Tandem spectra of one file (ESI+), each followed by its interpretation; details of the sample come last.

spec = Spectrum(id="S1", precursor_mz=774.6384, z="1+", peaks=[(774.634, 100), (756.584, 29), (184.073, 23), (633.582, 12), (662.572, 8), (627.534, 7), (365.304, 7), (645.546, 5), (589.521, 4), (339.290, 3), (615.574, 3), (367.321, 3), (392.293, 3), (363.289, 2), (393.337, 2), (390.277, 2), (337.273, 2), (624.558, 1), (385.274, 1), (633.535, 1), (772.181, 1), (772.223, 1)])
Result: ether phosphatidylcholine; PC O-36:1; C44H88NO7P; [M+H]+. Eluted at 7.8 min.

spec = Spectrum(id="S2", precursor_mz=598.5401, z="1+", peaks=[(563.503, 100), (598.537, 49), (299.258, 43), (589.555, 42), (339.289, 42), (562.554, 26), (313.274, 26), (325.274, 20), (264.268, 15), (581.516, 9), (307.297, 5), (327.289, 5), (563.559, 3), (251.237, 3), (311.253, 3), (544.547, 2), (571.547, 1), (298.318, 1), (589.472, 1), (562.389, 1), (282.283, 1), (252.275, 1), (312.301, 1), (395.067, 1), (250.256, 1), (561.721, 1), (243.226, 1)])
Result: Fragment formulas: 563.503 C36H67O4+, 299.258 C18H35O3+. Lipid: DG 33:1 (C36H68O5, [M+NH4]+). Eluted at 7.7 min.

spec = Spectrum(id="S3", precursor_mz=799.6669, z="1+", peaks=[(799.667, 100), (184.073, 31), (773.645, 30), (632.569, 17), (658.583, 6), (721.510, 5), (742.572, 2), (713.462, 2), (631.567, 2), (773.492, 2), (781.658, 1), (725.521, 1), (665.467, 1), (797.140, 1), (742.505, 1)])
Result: Fragments are those of a sphingomyelin. Mass fits SM 41:2;O2, C46H91N2O6P, as [M+H]+. Eluted at 7.6 min.

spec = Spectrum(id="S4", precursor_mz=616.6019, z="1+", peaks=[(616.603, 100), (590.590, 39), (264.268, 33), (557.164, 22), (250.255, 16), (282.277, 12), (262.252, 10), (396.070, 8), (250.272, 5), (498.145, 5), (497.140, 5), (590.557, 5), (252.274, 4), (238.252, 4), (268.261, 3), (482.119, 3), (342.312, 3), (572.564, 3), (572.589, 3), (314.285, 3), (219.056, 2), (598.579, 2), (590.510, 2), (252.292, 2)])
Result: Fragments: 590.590 C39H76NO2+, 314.285 C22H36N+, 264.268 C18H34N+. Precursor ion composition C41H78NO2+; no structure assigned. Eluted at 8.2 min.

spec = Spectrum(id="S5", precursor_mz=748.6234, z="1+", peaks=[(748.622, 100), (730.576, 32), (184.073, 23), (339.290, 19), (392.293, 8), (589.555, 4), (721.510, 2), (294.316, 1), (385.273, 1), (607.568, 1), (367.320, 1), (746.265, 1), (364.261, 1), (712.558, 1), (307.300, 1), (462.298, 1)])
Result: [M+H]+ of PC O-34:0, C42H86NO7P (rule-based lipid annotation). Eluted at 7.7 min.

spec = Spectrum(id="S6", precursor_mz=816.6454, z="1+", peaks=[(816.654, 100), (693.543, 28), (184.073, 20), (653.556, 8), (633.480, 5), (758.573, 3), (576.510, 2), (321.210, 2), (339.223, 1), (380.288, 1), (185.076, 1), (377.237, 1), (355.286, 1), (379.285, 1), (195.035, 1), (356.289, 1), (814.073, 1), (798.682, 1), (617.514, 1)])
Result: Lipid: PC 38:1 (C46H90NO8P, [M+H]+). Sum composition; the individual chains are not resolved. Eluted at 8.0 min.

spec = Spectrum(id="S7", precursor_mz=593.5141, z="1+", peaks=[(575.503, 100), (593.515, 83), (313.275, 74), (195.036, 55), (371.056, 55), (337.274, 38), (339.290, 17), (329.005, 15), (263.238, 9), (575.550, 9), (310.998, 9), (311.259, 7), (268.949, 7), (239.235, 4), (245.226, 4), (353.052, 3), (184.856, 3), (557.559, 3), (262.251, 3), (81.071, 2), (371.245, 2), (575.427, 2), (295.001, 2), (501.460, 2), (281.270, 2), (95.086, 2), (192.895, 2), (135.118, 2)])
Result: Ion C37H69O5+, likely [M+H]+ of C37H68O5; structure open. Eluted at 7.6 min.

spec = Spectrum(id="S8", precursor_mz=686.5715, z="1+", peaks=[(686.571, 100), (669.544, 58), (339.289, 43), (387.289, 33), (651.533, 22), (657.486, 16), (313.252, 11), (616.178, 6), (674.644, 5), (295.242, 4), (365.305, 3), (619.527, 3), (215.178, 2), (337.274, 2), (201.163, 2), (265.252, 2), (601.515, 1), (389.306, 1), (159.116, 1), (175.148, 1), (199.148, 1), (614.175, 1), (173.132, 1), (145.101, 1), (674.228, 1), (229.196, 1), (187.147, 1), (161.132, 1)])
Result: Main product ions: 669.544 C43H73O5+, 387.289 C25H39O3+, 339.289 C21H39O3+. Level 3: DG 18:1_22:5 | C43H72O5 | [M+NH4]+. Eluted at 7.7 min.

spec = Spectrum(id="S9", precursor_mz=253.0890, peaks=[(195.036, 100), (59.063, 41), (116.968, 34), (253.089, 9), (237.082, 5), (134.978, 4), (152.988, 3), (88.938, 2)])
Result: No confident match or formula. Eluted at 7.9 min.

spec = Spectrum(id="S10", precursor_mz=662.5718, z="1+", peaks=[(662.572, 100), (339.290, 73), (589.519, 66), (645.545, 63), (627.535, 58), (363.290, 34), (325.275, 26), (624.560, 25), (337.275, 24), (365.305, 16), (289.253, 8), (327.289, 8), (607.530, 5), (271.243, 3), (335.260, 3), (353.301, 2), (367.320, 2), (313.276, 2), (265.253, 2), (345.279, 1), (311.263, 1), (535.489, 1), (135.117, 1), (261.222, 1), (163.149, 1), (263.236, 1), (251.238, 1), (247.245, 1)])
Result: The ion is C41H76NO5+. Eluted at 7.8 min.

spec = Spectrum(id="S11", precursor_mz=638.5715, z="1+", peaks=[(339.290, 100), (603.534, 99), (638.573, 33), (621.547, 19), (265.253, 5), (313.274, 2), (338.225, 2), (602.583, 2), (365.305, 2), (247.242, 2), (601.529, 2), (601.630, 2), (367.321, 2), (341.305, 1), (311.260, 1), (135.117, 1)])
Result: Assigned ions: 621.547 C39H73O5+, 603.534 C39H71O4+, 339.290 C21H39O3+, 265.253 C18H33O+. Head-group and chain ions give diacylglycerol: DG 18:1_18:1, C39H72O5, [M+NH4]+. Double-bond positions are not determined. Eluted at 8.0 min.

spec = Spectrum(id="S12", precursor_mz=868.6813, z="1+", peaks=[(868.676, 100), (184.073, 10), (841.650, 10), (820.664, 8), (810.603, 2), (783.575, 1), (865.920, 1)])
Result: [M+H]+ of PC 42:3, C50H94NO8P (rule-based lipid annotation). Eluted at 8.1 min.

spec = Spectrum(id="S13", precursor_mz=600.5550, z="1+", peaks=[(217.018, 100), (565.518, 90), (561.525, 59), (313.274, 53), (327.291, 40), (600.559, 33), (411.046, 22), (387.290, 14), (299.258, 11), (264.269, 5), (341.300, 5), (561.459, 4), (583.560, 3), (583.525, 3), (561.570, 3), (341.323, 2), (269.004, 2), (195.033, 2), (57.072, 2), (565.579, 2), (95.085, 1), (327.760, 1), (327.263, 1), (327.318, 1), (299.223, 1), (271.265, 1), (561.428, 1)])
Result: DG 16:0_17:0, C36H70O5, [M+NH4]+; diacylglycerol by its class-specific fragments. Branching and the place of the chain on the backbone are not determined. Eluted at 8.1 min.

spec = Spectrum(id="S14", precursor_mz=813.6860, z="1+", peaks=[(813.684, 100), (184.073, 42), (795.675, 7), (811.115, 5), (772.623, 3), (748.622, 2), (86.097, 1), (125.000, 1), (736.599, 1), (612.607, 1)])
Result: Fragment formulas: 795.675 C47H92N2O5P+, 184.073 C5H15NO4P+. Lipid: SM 42:2;O2 (C47H93N2O6P, [M+H]+). Eluted at 7.7 min.

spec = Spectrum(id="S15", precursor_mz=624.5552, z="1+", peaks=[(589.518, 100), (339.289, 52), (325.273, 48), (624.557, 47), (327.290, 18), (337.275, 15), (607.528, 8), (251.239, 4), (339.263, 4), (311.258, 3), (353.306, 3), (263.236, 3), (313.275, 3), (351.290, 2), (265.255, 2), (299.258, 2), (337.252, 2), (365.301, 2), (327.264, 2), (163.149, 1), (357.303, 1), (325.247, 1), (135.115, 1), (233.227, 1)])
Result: diacylglycerol; DG 35:2; C38H70O5; [M+NH4]+. Sum composition; the individual chains are not resolved. May be an in-source fragment of S10. Eluted at 7.8 min.

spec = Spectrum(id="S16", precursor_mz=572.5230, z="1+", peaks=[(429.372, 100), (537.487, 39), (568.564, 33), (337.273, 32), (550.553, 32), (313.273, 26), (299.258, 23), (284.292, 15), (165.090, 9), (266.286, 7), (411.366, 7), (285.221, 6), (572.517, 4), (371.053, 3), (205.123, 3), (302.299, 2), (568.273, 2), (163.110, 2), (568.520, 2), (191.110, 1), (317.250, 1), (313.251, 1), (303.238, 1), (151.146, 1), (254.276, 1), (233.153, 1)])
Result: Level 3: DG 15:0_16:0 | C34H66O5 | [M+NH4]+. Eluted at 7.6 min.

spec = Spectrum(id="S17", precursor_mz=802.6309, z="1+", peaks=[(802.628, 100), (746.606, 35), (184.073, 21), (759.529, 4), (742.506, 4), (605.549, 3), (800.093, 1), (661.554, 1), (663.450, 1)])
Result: Peaks explained: 746.606 C42H85NO7P+, 605.549 C39H73O4+, 184.073 C5H15NO4P+. phosphatidylcholine; PC 37:1; C45H88NO8P; [M+H]+. Eluted at 7.6 min.

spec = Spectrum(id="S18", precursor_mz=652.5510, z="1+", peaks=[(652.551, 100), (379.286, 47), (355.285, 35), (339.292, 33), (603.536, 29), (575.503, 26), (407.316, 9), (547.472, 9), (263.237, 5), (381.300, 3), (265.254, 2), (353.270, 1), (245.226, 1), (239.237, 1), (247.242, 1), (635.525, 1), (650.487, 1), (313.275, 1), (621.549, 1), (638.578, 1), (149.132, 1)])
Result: The ion is C39H74NO6+. Eluted at 8.0 min.

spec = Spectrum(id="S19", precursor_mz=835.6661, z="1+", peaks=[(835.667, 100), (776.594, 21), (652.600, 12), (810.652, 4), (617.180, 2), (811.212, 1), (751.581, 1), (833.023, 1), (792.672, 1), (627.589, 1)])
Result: [M+Na]+ of SM 42:2;O2, C47H93N2O6P. Eluted at 7.8 min.

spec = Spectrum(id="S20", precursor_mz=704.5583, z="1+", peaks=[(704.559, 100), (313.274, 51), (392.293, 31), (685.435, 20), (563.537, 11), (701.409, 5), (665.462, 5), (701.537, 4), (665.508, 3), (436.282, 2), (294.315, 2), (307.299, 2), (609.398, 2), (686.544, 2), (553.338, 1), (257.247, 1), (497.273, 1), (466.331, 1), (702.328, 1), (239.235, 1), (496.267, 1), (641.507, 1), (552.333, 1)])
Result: Ion C39H79NO7P+, likely [M+H]+ of C39H78NO7P; structure open. Eluted at 7.6 min.

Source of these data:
Organism: Rattus norvegicus
Preparation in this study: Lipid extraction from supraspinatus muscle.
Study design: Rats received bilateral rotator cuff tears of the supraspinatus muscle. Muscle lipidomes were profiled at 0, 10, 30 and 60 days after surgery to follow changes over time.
Sample: time: 30 days after surgery; setting: right shoulder; material: supraspinatus muscle; health: rotator cuff tear
Title: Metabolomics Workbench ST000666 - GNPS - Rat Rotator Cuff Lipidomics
